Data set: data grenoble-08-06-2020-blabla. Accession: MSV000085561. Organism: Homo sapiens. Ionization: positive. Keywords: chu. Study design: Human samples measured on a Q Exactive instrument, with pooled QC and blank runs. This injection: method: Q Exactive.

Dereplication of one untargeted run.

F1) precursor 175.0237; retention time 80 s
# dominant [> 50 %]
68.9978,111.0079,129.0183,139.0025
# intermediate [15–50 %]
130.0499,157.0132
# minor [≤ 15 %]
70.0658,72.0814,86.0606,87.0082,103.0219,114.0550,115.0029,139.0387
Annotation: The ion is C6H7O6+. Class: Carboxylic acids and derivatives. Possibly formed in the source.
Peaks: 157.0132 = C6H5O5+ (loss of H2O); 129.0183 = C5H5O4+ (loss of CH2O2); 115.0029 = C4H3O4+ (loss of C2H4O2); 111.0079 = C5H3O3+ (loss of CH2O2 + H2O); 87.0082 = C3H3O3+ (loss of C3H4O3); 68.9978 = C3HO2+

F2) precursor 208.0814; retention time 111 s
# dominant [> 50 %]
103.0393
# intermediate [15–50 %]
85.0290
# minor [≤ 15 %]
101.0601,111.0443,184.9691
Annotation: The ion is C7H14NO6+.
Peaks: 111.0443 = C6H7O2+ (loss of CH7NO4); 103.0393 = C4H7O3+; 101.0601 = C5H9O2+; 85.0290 = C4H5O2+

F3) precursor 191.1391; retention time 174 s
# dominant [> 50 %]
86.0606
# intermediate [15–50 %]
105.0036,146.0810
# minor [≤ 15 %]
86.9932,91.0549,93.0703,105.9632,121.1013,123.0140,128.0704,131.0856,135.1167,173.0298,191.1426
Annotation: The ion is C8H19N2O3+.
Peaks: 146.0810 = C6H12NO3+ (loss of C2H7N); 128.0704 = C6H10NO2+ (loss of C2H9NO); 93.0703 = C7H9+ (loss of CH10N2O3); 91.0549 = C7H7+; 86.0606 = C4H8NO+
